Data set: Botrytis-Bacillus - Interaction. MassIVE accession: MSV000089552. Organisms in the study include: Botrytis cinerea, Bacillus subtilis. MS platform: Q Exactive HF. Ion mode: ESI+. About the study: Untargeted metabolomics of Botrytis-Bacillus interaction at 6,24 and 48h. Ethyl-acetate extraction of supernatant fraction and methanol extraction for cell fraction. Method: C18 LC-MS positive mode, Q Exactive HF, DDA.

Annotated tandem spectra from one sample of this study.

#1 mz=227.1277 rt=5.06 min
(83.0860, 100) "C6H11+"
(55.0549, 90) "C4H7+"
(73.0290, 35) "C3H5O2+"
(55.0185, 10) "C3H3O+"
ID: C12H19O4+; most likely C12H18O4 as [M+H]+. No structure assigned. (p = 0.99).
Ranked candidates for C12H18O4 [M+H]+: 1,6-Bis(acryloyloxy)hexane, C=CC(=O)OCCCCCCOC(=O)C=C, p=0.49 | (3-methyl-5-prop-2-enoyloxypentyl) prop-2-enoate, C=CC(=O)OCCC(C)CCOC(=O)C=C, p=0.07 | 2-prop-2-enoyloxyhexyl prop-2-enoate, C=CC(=O)OCC(CCCC)OC(=O)C=C, p=0.04 | 5-prop-2-enoyloxyhexyl prop-2-enoate, C=CC(=O)OCCCCC(C)OC(=O)C=C, p=0.04 | something else, p=0.36

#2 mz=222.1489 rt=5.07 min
(222.1488, 100) "C13H20NO2+ precursor"
(204.1383, 18) "C13H18NO+"
(166.0861, 11) "C9H12NO2+"
(162.0913, 10) "C10H12NO+"
(138.0548, 10) "C7H8NO2+"
(110.0602, 5) "C6H8NO+"
(148.1121, 5) "C10H14N+"
(82.0655, 5) "C5H8N+"
(194.1180, 5) "C11H16NO2+"
(161.0837, 4) "C10H11NO+•"
ID: The ion is C13H20NO2+. (p = 0.97)

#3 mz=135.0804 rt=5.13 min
(107.0858, 100) "C8H11+"
(91.0547, 16) "C7H7+"
(105.0703, 14) "C8H9+"
(109.0651, 10) "C7H9O+"
(135.0805, 5) "C9H11O+ precursor"
(119.0607, 5)
(79.0548, 5) "C6H7+"
ID: The ion is C9H11O+. Class: Benzene and substituted derivatives. (p = 1.00)

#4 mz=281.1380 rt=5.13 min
(135.0805, 100) "C9H11O+"
(107.0858, 74) "C8H11+"
(69.0341, 58) "C4H5O+"
(57.0342, 26) "C3H5O+"
(85.0289, 22) "C4H5O2+"
(61.0291, 21) "C2H5O2+"
(83.0497, 19) "C5H7O+"
(111.0443, 13) "C6H7O2+"
(91.0394, 12) "C3H7O3+"
(266.9990, 10)
ID: The ion is C15H21O5+. (p = 1.00).
Ranked candidates for C15H22O6 [M+H-H2O]+: Cc1ccc(C2OC(CO)C(O)C(C(O)CO)O2)cc1C, p=0.27 | Cc1ccc(C2OCC(O)C(C(O)C(O)CO)O2)cc1C, p=0.09 | Cc1ccc(C2OCC(O)C(C(O)C(O)CO)O2)c(C)c1, p=0.07 | something else, p=0.57

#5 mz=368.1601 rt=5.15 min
(227.0814, 100) "C13H11N2O2+"
(255.0763, 89) "C14H11N2O3+"
(322.1547, 17)
(368.1608, 6) "C20H22N3O4+ precursor"
(181.0758, 5) "C12H9N2+"
(209.0721, 2)
ID: C20H22N3O4+; most likely C20H21N3O4 as [M+H]+. No structure assigned. (p = 1.00).
Ranked candidates for C20H21N3O4 [M+H]+: CC(=O)c1nc(C(=O)NC(CC(C)C)C(=O)O)cc2c1[nH]c1ccccc12 (in silico), p=0.09 | CCC(C)C(NC(=O)c1cc2c([nH]c3ccccc32)c(C(C)=O)n1)C(=O)O (in silico), p=0.03 | something else, p=0.88

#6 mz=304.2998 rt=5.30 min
(304.2996, 100) "C21H38N+ precursor"
(91.0546, 92) "C7H7+"
(212.2375, 35) "C14H30N+"
(58.0658, 30) "C3H8N+"
(300.3036, 3)
(161.1867, 3)
(121.9185, 3)
(179.8127, 3)
(182.1893, 3)
ID: [M]+ of C21H38N: Benzododecinium, CCCCCCCCCCCC[N+](C)(C)Cc1ccccc1, or an isomer much like it. (p = 0.97).
Ranked candidates for C21H38N [M]+: Benzododecinium, CCCCCCCCCCCC[N+](C)(C)Cc1ccccc1, p=0.97 | something else, p=0.03

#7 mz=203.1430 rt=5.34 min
(203.1430, 100) "C14H19O+ precursor"
(69.0705, 51) "C5H9+"
(157.1009, 45) "C12H13+"
(185.1326, 35) "C14H17+"
(159.1172, 34) "C12H15+"
(119.0854, 34) "C9H11+"
(143.0855, 30) "C11H11+"
(95.0497, 28) "C6H7O+"
(145.1006, 20) "C11H13+"
(105.0698, 20) "C8H9+"
ID: The ion is C14H19O+. (p = 1.00)

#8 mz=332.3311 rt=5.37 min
(332.3309, 100) "C23H42N+ precursor"
(91.0547, 90) "C7H7+"
(240.2684, 42) "C16H34N+"
(58.0658, 38) "C3H8N+"
ID: [M]+ of C23H42N: Benzyl-dimethyl-tetradecylammonium, CCCCCCCCCCCCCC[N+](C)(C)Cc1ccccc1, or an isomer much like it. Class: Benzene and substituted derivatives. (p = 0.97).
Ranked candidates for C23H42N [M]+: Benzyl-dimethyl-tetradecylammonium, CCCCCCCCCCCCCC[N+](C)(C)Cc1ccccc1, p=0.97 | something else, p=0.03

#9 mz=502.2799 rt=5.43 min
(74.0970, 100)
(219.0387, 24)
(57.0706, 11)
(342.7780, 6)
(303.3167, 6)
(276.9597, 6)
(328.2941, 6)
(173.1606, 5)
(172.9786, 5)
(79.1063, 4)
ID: No confident match or formula.

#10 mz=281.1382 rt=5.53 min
(133.0648, 100) "C9H9O+"
(266.9990, 9)
(91.0580, 5)
(83.0496, 4)
(73.0472, 3)
(95.0496, 3)
(107.0855, 3)
(113.0600, 2)
ID: C15H21O5+; most likely C15H20O5 as [M+H]+. No structure assigned. Class: Benzene and substituted derivatives. (p = 0.90)

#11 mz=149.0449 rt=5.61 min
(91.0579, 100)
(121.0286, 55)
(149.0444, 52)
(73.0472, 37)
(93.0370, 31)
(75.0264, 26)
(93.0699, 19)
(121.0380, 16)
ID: Not annotated.

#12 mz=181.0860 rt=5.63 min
(181.0859, 100) "C10H13O3+ precursor"
(125.0598, 45) "C7H9O2+"
(136.0884, 28) "C9H12O+•"
(107.0862, 13) "C8H11+"
(135.0802, 9) "C9H11O+"
(97.0650, 5) "C6H9O+"
(109.1010, 4) "C8H13+"
(123.0803, 3) "C8H11O+"
(85.0284, 3) "C4H5O2+"
(92.9241, 3)
ID: The ion is C10H13O3+. (p = 1.00)

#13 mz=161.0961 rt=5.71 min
(161.0960, 100) "C11H13O+ precursor"
(133.0648, 32) "C9H9O+"
(105.0701, 30) "C8H9+"
(133.1011, 28) "C10H13+"
(119.0854, 13) "C9H11+"
(91.0545, 11) "C7H7+"
(146.0720, 11) "C10H10O+•"
(107.8607, 5)
(139.9197, 4)
(76.9800, 4)
ID: The ion is C11H13O+. (p = 1.00)

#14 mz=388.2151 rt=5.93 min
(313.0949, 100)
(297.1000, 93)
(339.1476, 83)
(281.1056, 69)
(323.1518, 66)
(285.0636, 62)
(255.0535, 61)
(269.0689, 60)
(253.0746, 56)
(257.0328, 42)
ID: Unassigned.

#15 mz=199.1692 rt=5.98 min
(69.0705, 100) "C5H9+"
(74.0970, 79)
(111.1171, 48) "C8H15+"
(100.0760, 24)
(55.0549, 12) "C4H7+"
(83.0864, 9) "C6H11+"
(71.0496, 6) "C4H7O+"
(72.0450, 5)
(57.0705, 2)
ID: C12H23O2+; most likely C12H22O2 as [M+H]+. No structure assigned. (p = 0.96)

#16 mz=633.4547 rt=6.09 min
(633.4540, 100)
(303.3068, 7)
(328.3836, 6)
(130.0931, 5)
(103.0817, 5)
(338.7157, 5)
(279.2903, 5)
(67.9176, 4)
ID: No annotation.

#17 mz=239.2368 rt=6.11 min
(57.0706, 100) "C4H9+"
(71.0861, 64) "C5H11+"
(95.0859, 52) "C7H11+"
(81.0704, 35) "C6H9+"
(67.0549, 30) "C5H7+"
(85.1018, 28) "C6H13+"
(69.0705, 21) "C5H9+"
(109.1015, 20) "C8H13+"
(83.0860, 18) "C6H11+"
(55.0549, 17) "C4H7+"
ID: The ion is C16H31O+. (p = 1.00)

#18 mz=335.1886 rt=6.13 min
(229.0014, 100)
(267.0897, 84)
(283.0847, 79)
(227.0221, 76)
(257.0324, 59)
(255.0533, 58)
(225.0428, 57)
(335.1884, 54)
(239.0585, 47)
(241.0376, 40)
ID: Unknown.

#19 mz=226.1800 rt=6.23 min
(81.0704, 100) "C6H9+"
(95.0860, 83) "C7H11+"
(107.0857, 57) "C8H11+"
(173.1323, 52) "C13H17+"
(67.0549, 42) "C5H7+"
(93.0705, 40) "C7H9+"
(131.0856, 37) "C10H11+"
(121.1014, 32) "C9H13+"
(83.0860, 30) "C6H11+"
(226.1798, 27) "C13H24NO2+ precursor"
ID: The ion is C13H24NO2+. (p = 1.00)

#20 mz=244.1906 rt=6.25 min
(83.0860, 100) "C6H11+"
(97.1015, 92) "C7H13+"
(163.1478, 80) "C12H19+"
(81.0704, 69) "C6H9+"
(69.0705, 60) "C5H9+"
(55.0549, 55) "C4H7+"
(181.1585, 52) "C12H21O+"
(121.1014, 44) "C9H13+"
(95.0860, 40) "C7H11+"
(107.0860, 29) "C8H11+"
ID: The ion is C13H26NO3+. (p = 1.00)

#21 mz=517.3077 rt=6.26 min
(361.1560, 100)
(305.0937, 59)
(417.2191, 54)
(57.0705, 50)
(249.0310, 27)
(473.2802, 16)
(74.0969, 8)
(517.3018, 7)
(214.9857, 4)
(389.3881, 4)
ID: Unassigned.

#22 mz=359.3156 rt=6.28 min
(57.0706, 100) "C4H9+"
(71.0861, 89) "C5H11+"
(85.1017, 53) "C6H13+"
(95.0859, 52) "C7H11+"
(81.0704, 31) "C6H9+"
(109.1017, 26) "C8H13+"
(341.3048, 24)
(97.1016, 21) "C7H13+"
(83.0860, 21) "C6H11+"
(67.0548, 21) "C5H7+"
ID: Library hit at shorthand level: MG 18:0 | C21H42O4 | [M+H]+. The spectrum gives chain length, not branching or attachment site.

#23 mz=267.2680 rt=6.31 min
(57.0706, 100) "C4H9+"
(71.0861, 60) "C5H11+"
(95.0859, 55) "C7H11+"
(81.0704, 40) "C6H9+"
(85.1017, 34) "C6H13+"
(67.0549, 33) "C5H7+"
(69.0705, 24) "C5H9+"
(109.1015, 22) "C8H13+"
(83.0860, 20) "C6H11+"
(55.0549, 16) "C4H7+"
ID: The ion is C18H35O+. Class: Fatty Acyls. (p = 1.00)

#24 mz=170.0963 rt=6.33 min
(170.0965, 100) "C12H12N+ precursor"
(92.0499, 12) "C6H6N+"
(93.0577, 11) "C6H7N+•"
(152.0709, 10)
(134.0598, 3)
(91.1081, 2)
(57.0005, 2)
(112.8809, 2)
(165.1294, 2)
ID: The ion is C12H12N+. (p = 0.98)

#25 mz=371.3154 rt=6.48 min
(129.0548, 100) "C6H9O3+"
(101.0601, 94) "C5H9O2+"
(147.0651, 87) "C6H11O4+"
(111.0443, 66) "C6H7O2+"
(71.0862, 40) "C5H11+"
(57.0706, 38) "C4H9+ (*CCCC)"
(219.1177, 20)
(55.0550, 17) "C4H7+"
(83.0495, 14) "C5H7O+"
(91.0575, 10)
ID: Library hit: Di(2-ethylhexyl) adipate; C22H42O4; [M+H]+; O(CC(CC)CCCC)C(=O)CCCCC(=O)OCC(CC)CCCC.

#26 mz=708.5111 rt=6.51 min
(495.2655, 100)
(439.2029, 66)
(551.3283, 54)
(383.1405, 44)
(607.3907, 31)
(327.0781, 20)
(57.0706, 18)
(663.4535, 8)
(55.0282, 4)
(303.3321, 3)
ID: Unknown.

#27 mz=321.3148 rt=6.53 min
(69.0704, 100) "C5H9+"
(83.0861, 86) "C6H11+"
(97.1016, 77) "C7H13+"
(95.0859, 67) "C7H11+"
(81.0703, 67) "C6H9+"
(321.3148, 57) "C22H41O+ precursor"
(55.0549, 48) "C4H7+"
(57.0706, 42) "C4H9+"
(109.1014, 40) "C8H13+"
(67.0548, 32) "C5H7+"
ID: The ion is C22H41O+. (p = 1.00)

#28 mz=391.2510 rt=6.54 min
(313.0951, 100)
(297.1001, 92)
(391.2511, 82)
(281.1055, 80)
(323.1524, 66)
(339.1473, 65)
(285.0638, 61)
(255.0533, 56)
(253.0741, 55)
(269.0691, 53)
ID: Not annotated.

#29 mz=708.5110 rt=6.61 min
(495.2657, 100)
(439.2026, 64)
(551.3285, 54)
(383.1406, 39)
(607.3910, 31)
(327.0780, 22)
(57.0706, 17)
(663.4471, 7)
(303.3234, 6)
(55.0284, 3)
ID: Not annotated.

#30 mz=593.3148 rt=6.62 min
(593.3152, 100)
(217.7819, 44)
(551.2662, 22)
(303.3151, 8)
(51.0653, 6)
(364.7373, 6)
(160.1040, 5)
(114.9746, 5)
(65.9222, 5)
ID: Unknown.

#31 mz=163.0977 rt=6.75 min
(54.0345, 100) "C3H4N+"
(81.0453, 56) "C4H5N2+"
(122.0713, 52) "C6H8N3+"
(163.0978, 51) "C8H11N4+ precursor"
(136.0871, 15) "C7H10N3+"
(82.0530, 14)
(140.0820, 11)
(123.0797, 8)
(95.0607, 6) "C5H7N2+"
ID: The ion is C8H11N4+. (p = 1.00)

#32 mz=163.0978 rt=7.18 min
(54.0345, 100) "C3H4N+"
(81.0452, 63) "C4H5N2+"
(122.0712, 48) "C6H8N3+"
(163.0973, 43) "C8H11N4+ precursor"
(140.0820, 13)
(136.0874, 13) "C7H10N3+"
(82.0531, 9)
(123.0793, 8)
(67.9082, 7)
(58.9547, 6)
ID: The ion is C8H11N4+. (p = 1.00)
